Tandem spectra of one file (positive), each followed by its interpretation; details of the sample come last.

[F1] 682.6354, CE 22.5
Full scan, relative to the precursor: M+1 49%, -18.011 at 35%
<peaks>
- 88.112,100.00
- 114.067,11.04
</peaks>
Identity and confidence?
Best ion formula, uncertain: C42H84NO5+. (p = 0.73). tR 628 s.
Assigned peaks: 88.112: C5H14N+

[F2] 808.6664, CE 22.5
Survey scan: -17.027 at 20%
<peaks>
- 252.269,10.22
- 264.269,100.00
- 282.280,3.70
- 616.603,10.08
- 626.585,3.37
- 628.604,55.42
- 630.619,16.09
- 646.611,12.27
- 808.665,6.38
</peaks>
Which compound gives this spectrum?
Level 3: HexCer 18:1;O2/24:2 | C48H89NO8 | [M+H]+. tR 629 s.
Assigned peaks: 252.269: C17H34N+ | 264.269: C18H34N+ | 616.603: C41H78NO2+ | 628.604: C42H78NO2+ | 630.619: C42H80NO2+ | 646.611: C42H80NO3+ | 808.665: C48H90NO8+ (precursor)

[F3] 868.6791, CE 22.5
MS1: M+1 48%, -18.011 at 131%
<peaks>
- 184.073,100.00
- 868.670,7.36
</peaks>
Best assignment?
PC 42:3, C50H94NO8P, [M+H]+; phosphatidylcholine by its class-specific fragments. tR 630 s.
Assigned peaks: 184.073: C5H15NO4P+ | 868.670: C50H95NO8P+ (precursor)

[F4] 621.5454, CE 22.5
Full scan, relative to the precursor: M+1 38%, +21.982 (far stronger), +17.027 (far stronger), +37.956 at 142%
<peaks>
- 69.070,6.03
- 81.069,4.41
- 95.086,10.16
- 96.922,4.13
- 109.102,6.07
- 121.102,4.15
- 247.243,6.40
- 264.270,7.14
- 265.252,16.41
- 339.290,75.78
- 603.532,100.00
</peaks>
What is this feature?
Ion C39H73O5+, likely [M+H]+ of C39H72O5; structure open. Likely class: Glycerolipids. (p = 0.99). tR 630 s.
Assigned peaks: 69.070: C5H9+ | 81.069: C6H9+ | 95.086: C7H11+ | 109.102: C8H13+ | 121.102: C9H13+ | 247.243: C18H31+ | 265.252: C18H33O+ | 339.290: C21H39O3+ | 603.532: C39H71O4+ loss of H2O

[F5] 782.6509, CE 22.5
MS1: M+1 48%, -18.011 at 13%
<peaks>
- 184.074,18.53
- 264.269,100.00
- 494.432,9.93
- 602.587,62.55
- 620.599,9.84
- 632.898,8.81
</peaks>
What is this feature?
Level 3: HexCer 18:1;O2/22:1 | C46H87NO8 | [M+H]+. tR 631 s.
Assigned peaks: 264.269: C18H34N+ | 602.587: C40H76NO2+ | 620.599: C40H78NO3+

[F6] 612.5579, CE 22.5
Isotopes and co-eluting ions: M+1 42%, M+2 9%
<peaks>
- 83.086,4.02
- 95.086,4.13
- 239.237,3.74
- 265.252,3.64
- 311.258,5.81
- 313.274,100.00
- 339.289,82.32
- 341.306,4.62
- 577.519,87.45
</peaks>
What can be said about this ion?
DG 16:0_18:1, C37H70O5, [M+NH4]+; diacylglycerol by its class-specific fragments. tR 633 s.
Assigned peaks: 83.086: C6H11+ | 95.086: C7H11+ | 311.258: C19H35O3+ | 313.274: C19H37O3+ | 339.289: C21H39O3+ | 341.306: C21H41O3+ | 577.519: C37H69O4+ loss of H2O + NH3

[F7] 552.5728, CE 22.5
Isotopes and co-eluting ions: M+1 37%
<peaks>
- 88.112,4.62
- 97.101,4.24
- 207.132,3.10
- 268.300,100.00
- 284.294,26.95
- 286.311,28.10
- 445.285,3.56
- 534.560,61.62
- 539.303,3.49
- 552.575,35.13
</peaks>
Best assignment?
Ion C36H74NO2+, likely [M+H]+ of C36H73NO2; structure open. (p = 0.97). tR 633 s.
Chance of each structure for C36H73NO2 [M+H]+: 30% N-[(2S,3R)-3-hydroxyoctadecan-2-yl]octadecanamide, CCCCCCCCCCCCCCCCCC(=O)NC(C)C(O)CCCCCCCCCCCCCCC | 4% N-(12-hydroxyoctadecyl)octadecanamide, CCCCCCCCCCCCCCCCCC(=O)NCCCCCCCCCCCC(O)CCCCCC | 66% other
Assigned peaks: 88.112: C5H14N+ | 97.101: C7H13+ | 268.300: C18H38N+ | 284.294: C18H38NO+ | 286.311: C18H40NO+ | 534.560: C36H72NO+ loss of H2O | 552.575: C36H74NO2+ (precursor)

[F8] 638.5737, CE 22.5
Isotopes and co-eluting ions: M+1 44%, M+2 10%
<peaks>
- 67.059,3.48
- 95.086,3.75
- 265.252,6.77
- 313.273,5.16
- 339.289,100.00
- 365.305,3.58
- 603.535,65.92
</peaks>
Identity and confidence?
Head-group and chain ions give diacylglycerol: DG 18:1_18:1, C39H72O5, [M+NH4]+. tR 635 s.
Assigned peaks: 265.252: C18H33O+ | 313.273: C19H37O3+ | 339.289: C21H39O3+ | 603.535: C39H71O4+ loss of H2O + NH3

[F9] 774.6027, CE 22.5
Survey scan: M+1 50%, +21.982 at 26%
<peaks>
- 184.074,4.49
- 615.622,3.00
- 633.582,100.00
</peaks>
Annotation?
Lipid: PE 38:1 (C43H84NO8P, [M+H]+). tR 636 s.
Assigned peaks: 633.582: C41H77O4+

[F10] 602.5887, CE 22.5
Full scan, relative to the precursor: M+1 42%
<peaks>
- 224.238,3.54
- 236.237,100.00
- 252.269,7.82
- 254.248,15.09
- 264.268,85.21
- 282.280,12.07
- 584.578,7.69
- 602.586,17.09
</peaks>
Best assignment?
The ion is C40H76NO2+. Likely class: Sphingolipids. (p = 0.98). tR 637 s.
Assigned peaks: 236.237: C16H30N+ | 252.269: C17H34N+ | 254.248: C16H32NO+ | 264.268: C18H34N+ | 282.280: C18H36NO+ | 584.578: C40H74NO+ loss of H2O | 602.586: C40H76NO2+ (precursor)

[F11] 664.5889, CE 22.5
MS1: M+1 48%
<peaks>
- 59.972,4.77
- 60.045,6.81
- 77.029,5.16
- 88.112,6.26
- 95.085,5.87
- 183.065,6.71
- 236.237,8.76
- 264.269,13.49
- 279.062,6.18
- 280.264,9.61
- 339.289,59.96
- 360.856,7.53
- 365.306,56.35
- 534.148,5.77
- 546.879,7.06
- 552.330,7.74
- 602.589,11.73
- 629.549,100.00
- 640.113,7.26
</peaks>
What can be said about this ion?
[M+NH4]+ of DG 18:1_20:2, C41H74O5 (rule-based lipid annotation). tR 638 s.
Assigned peaks: 60.045: C2H6NO+ | 88.112: C5H14N+ | 95.085: C7H11+ | 183.065: C9H11O4+ | 236.237: C16H30N+ | 264.269: C18H34N+ | 280.264: C18H34NO+ | 339.289: C21H39O3+ | 365.306: C23H41O3+ | 602.589: C40H76NO2+ loss of CH2O3 | 629.549: C41H73O4+ loss of H2O + NH3

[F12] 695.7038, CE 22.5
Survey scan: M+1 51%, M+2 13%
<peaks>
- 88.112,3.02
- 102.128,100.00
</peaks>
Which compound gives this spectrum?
Level 4: C44H90N2O3 | [M+H]+. tR 639 s.
Assigned peaks: 102.128: C6H16N+

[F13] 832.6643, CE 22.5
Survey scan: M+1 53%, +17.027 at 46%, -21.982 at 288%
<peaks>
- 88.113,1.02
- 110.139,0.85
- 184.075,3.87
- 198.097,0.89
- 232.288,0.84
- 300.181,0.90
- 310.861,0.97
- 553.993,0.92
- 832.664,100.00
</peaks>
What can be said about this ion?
Unknown. tR 639 s.

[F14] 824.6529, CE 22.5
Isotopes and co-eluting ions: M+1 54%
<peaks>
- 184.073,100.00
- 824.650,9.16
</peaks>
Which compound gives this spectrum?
Lipid: PC O-40:4 (C48H90NO7P, [M+H]+). tR 639 s.
Assigned peaks: 184.073: C5H15NO4P+ | 824.650: C48H91NO7P+ (precursor)

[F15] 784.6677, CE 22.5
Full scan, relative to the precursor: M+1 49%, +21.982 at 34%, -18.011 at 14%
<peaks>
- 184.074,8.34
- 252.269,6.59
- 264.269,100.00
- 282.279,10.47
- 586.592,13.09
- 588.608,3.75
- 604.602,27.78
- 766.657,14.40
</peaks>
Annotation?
Level 3: HexCer 18:1;O2/22:0 | C46H89NO8 | [M+H]+. tR 641 s.
Assigned peaks: 252.269: C17H34N+ | 264.269: C18H34N+ | 282.279: C18H36NO+ | 586.592: C40H76NO+ | 604.602: C40H78NO2+ | 766.657: C46H88NO7+ loss of H2O

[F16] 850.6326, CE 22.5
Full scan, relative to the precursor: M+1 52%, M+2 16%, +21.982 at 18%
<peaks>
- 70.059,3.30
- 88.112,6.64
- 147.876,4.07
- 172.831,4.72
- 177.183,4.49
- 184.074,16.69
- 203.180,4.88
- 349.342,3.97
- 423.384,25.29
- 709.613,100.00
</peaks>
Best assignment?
The ion is C49H89NO8P+. Likely class: Glycerophospholipids. (p = 1.00). tR 641 s.
Assigned peaks: 88.112: C5H14N+ | 184.074: C5H15NO4P+ | 203.180: C15H23+ | 423.384: C27H51O3+ | 709.613: C47H81O4+

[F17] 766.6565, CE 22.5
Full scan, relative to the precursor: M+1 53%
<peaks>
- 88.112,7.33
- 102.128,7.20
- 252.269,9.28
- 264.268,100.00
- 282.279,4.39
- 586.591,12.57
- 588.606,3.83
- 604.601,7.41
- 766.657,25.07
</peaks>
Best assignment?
Ion C46H88NO7+, likely [M+H-H2O]+ of C46H89NO8; structure open. (p = 0.96). tR 642 s.
Assigned peaks: 88.112: C5H14N+ | 102.128: C6H16N+ | 252.269: C17H34N+ | 264.268: C18H34N+ | 282.279: C18H36NO+ | 586.591: C40H76NO+ | 604.601: C40H78NO2+ | 766.657: C46H88NO7+ (precursor)

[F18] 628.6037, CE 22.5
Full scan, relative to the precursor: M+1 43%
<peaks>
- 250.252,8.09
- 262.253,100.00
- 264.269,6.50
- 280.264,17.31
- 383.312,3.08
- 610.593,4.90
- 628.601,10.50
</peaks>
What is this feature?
The ion is C42H78NO2+. (p = 1.00). tR 642 s.
Assigned peaks: 250.252: C17H32N+ | 262.253: C18H32N+ | 264.269: C18H34N+ | 280.264: C18H34NO+ | 610.593: C42H76NO+ loss of H2O | 628.601: C42H78NO2+ (precursor)

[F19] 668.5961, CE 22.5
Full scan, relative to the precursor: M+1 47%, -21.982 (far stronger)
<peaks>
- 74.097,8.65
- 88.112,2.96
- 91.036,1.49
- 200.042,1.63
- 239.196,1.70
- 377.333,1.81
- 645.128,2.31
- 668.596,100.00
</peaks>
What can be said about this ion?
Lipid Cer 42:3;O2 (C42H79NO3, [M+Na]+); chains and positions are not fixed. This ion alone may not settle the call. (p = 0.91). tR 643 s.
Assigned peaks: 74.097: C4H12N+ | 88.112: C5H14N+ | 668.596: C42H79NNaO3+ (precursor)

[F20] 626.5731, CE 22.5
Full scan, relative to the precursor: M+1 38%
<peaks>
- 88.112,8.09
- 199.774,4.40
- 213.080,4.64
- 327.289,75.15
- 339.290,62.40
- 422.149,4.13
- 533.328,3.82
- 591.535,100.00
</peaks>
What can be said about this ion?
Fragments are those of a diacylglycerol. Mass fits DG 17:0_18:1, C38H72O5, as [M+NH4]+. tR 643 s.
Assigned peaks: 88.112: C5H14N+ | 327.289: C20H39O3+ | 339.290: C21H39O3+ | 591.535: C38H71O4+ loss of H2O + NH3

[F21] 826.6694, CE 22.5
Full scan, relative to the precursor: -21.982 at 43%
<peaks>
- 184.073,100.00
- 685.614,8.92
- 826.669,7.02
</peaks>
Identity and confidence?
Lipid: PC O-40:3 (C48H92NO7P, [M+H]+). tR 648 s.
Assigned peaks: 184.073: C5H15NO4P+ | 685.614: C45H81O4+ | 826.669: C48H93NO7P+ (precursor)

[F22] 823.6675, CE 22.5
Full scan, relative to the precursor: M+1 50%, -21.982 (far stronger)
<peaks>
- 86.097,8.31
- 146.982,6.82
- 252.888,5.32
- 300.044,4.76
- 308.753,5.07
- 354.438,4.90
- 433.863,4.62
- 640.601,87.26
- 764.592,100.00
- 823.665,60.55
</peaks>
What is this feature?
Ion C46H93N2NaO6P+, likely [M+Na]+ of C46H93N2O6P; structure open. Likely class: Sphingolipids. (p = 0.90). tR 648 s.
Assigned peaks: 86.097: C5H12N+ | 146.982: C2H5NaO4P+ | 764.592: C43H84NNaO6P+ loss of C3H9N | 823.665: C46H93N2NaO6P+ (precursor)

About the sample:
Source: Homo sapiens
Mass spectrometer: Thermo Q Exactive Orbitrap
Study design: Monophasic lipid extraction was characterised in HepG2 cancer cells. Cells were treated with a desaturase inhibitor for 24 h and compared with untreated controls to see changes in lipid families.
Sample: strain: HepG2; material: HepG2 cells; time: 24 h; method: Reversed phase; Acquity CSH C18 (100 x 2.1mm, 1.7um); treatment: untreated control
Data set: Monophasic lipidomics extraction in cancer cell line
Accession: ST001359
